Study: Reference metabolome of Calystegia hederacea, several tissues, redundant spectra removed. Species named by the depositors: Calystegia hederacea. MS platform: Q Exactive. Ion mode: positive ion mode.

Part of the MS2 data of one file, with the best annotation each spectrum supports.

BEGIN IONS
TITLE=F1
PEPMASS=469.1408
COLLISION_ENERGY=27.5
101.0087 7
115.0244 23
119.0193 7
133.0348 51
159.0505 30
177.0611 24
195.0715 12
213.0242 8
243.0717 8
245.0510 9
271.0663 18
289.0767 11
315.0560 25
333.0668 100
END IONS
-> No annotation.

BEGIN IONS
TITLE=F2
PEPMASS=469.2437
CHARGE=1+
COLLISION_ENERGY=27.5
67.0551 62 C5H7+
81.0707 80 C6H9+
85.0291 76 C4H5O2+
91.0550 44 C7H7+
93.0705 92 C7H9+
95.0862 69 C7H11+
105.0703 77 C8H9+
107.0860 81 C8H11+
109.1017 77 C8H13+
119.0859 72 C9H11+
121.1017 48 C9H13+
127.0395 44 C6H7O3+
147.1170 100 C11H15+
203.1798 67 C15H23+
END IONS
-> The ion is C24H37O9+. Estimated probability 0.98.

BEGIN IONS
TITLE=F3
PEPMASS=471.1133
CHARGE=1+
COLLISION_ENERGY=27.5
85.0291 3
97.0290 2
100.1125 4
107.0495 6 C7H7O+
109.0290 2
127.0393 2
135.0441 2
162.0313 6
163.0392 5 C9H7O3+
179.0338 2
190.0262 10 C10H6O4+•
207.0290 3
208.0367 8
223.0601 100 C11H11O5+
END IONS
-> The ion is C20H23O13+. Estimated probability 1.00.

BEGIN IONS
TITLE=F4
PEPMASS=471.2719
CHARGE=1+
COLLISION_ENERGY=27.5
67.0550 1 C5H7+
79.0551 1 C6H7+
81.0706 2 C6H9+
91.0545 1 C7H7+
93.0704 1 C7H9+
95.0861 1 C7H11+
105.0704 1 C8H9+
121.1011 1 C9H13+
133.1019 1 C10H13+
135.1171 1 C10H15+
161.1325 1 C12H17+
172.9522 1
231.0161 1
471.2720 100 precursor
END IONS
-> Ion C26H40NaO6+, likely [M+Na]+ of C26H40O6; structure open. Estimated probability 0.94.
Candidates for C26H40O6 [M+Na]+, with the chance of each: C=C1CCCC2C1(C)CCC(C)C2(C)CC(OC(C)=O)=C(CCOC(C)=O)COC(C)=O, p=0.08; CC(CCC(=O)O)C1CCC2C3C(C(=O)O)CC4CC(C(=O)O)CCC4(C)C3CCC12C, p=0.05; CC(=O)OCC=C(C)CCC=C(CCC=C(CCC=C(C)C)COC(C)=O)COC(C)=O, p=0.04; other, p=0.83

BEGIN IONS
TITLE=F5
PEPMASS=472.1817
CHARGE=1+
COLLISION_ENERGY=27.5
69.0343 29 C4H5O+
73.0292 11 C3H5O2+
81.0342 32 C5H5O+
85.0291 96 C4H5O2+
87.0083 35 C3H3O3+
97.0290 56 C5H5O2+
99.0446 19 C5H7O2+
105.0187 62 C3H5O4+
105.0338 21 C7H5O+
109.0289 33 C6H5O2+
127.0392 100 C6H7O3+
145.0496 65 C6H9O4+
159.0289 26 C6H7O5+
231.0503 34 C9H11O7+
END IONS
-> Ion C21H30NO11+, likely [M+NH4]+ of C21H26O11; structure open. Estimated probability 0.98.

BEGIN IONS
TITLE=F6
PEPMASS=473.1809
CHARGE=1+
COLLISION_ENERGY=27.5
57.0344 15 C3H5O+
73.0292 30 C3H5O2+
137.0598 100 C8H9O2+
161.0598 10 C10H9O2+
163.0754 8 C10H11O2+
175.0755 40 C11H11O2+
187.0754 7 C12H11O2+
199.0753 15 C13H11O2+
231.0808 7 C17H11O+
251.1065 8 C17H15O2+
279.1018 8 C18H15O3+
291.1014 11 C19H15O3+
311.1280 21 C19H19O4+
323.1279 17 C20H19O4+
END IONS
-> The ion is C25H29O9+. Estimated probability 0.99.

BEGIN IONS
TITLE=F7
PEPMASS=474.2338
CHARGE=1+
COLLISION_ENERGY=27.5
69.0343 35 C4H5O+
85.0290 13 C4H5O2+
95.0861 6 C7H11+
97.0654 6 C6H9O+
107.0859 12 C8H11+
121.1015 7 C9H13+
125.0963 14 C8H13O+
127.0393 10 C6H7O3+
131.0856 6 C10H11+
135.0805 9 C9H11O+
149.0962 7 C10H13O+
173.1324 18 C13H17+
191.1431 74 C13H19O+
209.1536 100 C13H21O2+
END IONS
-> Ion C22H36NO10+, likely [M+NH4]+ of C22H32O10; structure open. Estimated probability 0.97.

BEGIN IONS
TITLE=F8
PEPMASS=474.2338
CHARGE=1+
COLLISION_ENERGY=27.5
69.0343 35 C4H5O+
85.0290 13 C4H5O2+
95.0861 6 C7H11+
97.0654 6 C6H9O+
107.0859 12 C8H11+
121.1015 7 C9H13+
125.0963 14 C8H13O+
127.0393 10 C6H7O3+
131.0856 6 C10H11+
135.0805 9 C9H11O+
149.0962 7 C10H13O+
173.1324 18 C13H17+
191.1431 74 C13H19O+
209.1536 100 C13H21O2+
END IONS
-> Ion C22H36NO10+, likely [M+NH4]+ of C22H32O10; structure open. Estimated probability 0.97.
